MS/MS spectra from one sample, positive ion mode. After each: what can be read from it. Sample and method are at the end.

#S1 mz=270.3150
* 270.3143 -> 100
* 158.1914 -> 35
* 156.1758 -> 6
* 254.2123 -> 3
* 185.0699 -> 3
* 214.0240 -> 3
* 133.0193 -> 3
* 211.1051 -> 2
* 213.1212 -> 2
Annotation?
The ion is C18H40N+. Likely class: Organonitrogen compounds. Estimated probability 0.98. Elutes at 343 s.
Peak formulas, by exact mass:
- 156.1758 C10H22N+
- 158.1914 C10H24N+
- 270.3143 C18H40N+ precursor

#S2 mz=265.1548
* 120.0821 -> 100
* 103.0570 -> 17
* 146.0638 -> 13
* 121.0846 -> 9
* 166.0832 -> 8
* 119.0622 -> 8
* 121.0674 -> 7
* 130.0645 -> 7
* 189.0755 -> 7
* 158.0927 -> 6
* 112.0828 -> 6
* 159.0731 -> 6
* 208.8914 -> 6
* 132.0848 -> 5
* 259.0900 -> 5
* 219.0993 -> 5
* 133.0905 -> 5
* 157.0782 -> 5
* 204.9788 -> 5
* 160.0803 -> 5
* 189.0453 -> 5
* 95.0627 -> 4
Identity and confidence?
Likely formula C14H20N2O3 ([M+H]+, ion C14H21N2O3+). Likely class: Carboxylic acids and derivatives. Estimated probability 0.95. Elutes at 95 s.
Peak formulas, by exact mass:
- 120.0821 C8H10N+
- 130.0645 C9H8N+

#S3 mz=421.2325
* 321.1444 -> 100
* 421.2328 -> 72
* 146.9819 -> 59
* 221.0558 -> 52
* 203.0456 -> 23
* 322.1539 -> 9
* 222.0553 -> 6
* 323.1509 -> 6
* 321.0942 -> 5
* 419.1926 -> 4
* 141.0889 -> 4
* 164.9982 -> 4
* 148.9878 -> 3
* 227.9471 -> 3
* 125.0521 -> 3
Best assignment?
Likely formula C18H39O7P ([M+Na]+, ion C18H39NaO7P+). Likely class: Organic phosphoric acids and derivatives. Estimated probability 0.98. Elutes at 376 s.
Possible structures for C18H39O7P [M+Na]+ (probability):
- 0.17 Tri(butoxyethyl)phosphate, CCCCOCCOP(=O)(OCCOCCCC)OCCOCCCC
- 0.83 something else
Peak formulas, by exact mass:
- 141.0889 C6H14NaO2+
- 146.9819 C2H5NaO4P+
- 221.0558 C6H15NaO5P+
- 321.1444 C12H27NaO6P+
- 421.2328 C18H39NaO7P+ precursor

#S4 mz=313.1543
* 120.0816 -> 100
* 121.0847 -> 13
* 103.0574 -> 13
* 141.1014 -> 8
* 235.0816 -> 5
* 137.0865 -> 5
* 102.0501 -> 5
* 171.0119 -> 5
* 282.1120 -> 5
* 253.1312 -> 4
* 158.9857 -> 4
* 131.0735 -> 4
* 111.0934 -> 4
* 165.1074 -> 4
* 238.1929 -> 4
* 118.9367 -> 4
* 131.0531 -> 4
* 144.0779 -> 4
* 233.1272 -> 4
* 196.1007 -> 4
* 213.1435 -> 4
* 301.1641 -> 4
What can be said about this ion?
Likely formula C18H20N2O3 ([M+H]+, ion C18H21N2O3+). Likely class: Carboxylic acids and derivatives. Estimated probability 0.99. Elutes at 184 s.
Possible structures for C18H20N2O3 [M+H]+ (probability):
- 0.36 Phe-Phe, NC(Cc1ccccc1)C(=O)NC(Cc1ccccc1)C(=O)O
- 0.03 Cc1ccc(NC(=O)NC(Cc2ccccc2)C(=O)O)cc1C
- 0.61 something else
Peak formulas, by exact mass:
- 120.0816 C8H10N+
- 141.1014 C7H13N2O+
- 282.1120 C17H16NO3+ loss of CH5N

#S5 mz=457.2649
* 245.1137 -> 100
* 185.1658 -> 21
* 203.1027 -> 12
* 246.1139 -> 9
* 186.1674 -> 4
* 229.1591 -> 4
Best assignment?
The ion is C21H37N4O7+. Estimated probability 1.00. Elutes at 135 s.
Peak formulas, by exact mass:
- 185.1658 C10H21N2O+
- 203.1027 C8H15N2O4+
- 245.1137 C10H17N2O5+
- 246.1139 C14H16NO3+

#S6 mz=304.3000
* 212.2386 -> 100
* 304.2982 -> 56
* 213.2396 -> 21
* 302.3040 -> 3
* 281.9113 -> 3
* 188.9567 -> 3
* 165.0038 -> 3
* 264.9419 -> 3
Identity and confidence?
The ion is C21H38N+. Likely class: Benzene and substituted derivatives. Estimated probability 0.99. Elutes at 354 s.
Peak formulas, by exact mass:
- 212.2386 C14H30N+ loss of C7H8
- 304.2982 C21H38N+ precursor

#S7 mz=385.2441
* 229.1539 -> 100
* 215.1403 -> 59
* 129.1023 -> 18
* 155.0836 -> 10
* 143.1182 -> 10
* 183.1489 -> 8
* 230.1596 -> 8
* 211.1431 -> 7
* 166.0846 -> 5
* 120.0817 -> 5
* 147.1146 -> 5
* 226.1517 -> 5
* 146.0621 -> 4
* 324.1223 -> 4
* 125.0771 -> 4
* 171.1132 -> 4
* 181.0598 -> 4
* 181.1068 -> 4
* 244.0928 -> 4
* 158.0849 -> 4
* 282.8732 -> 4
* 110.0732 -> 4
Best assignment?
Likely formula C18H32N4O5 ([M+H]+, ion C18H33N4O5+). Likely class: Polypeptides. Estimated probability 0.94. Elutes at 169 s.
Possible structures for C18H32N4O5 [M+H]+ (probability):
- 0.09 CCC(C)C(NC(=O)C1CCCN1C(=O)CNC(=O)C(N)C(C)C)C(=O)O (in silico)
- 0.04 CC(C)CC(NC(=O)C1CCCN1C(=O)CNC(=O)C(N)C(C)C)C(=O)O (in silico)
- 0.87 something else
Peak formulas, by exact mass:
- 120.0817 C8H10N+
- 129.1023 C6H13N2O+
- 143.1182 C7H15N2O+
- 147.1146 C6H15N2O2+
- 171.1132 C8H15N2O2+
- 183.1489 C10H19N2O+
- 211.1431 C11H19N2O2+
- 215.1403 C10H19N2O3+
- 229.1539 C11H21N2O3+

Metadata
Mass spectrometer: maXis
This injection: run type: blank
Title: Morphotypes of Bacillus subtilis EA-CB0015
Repository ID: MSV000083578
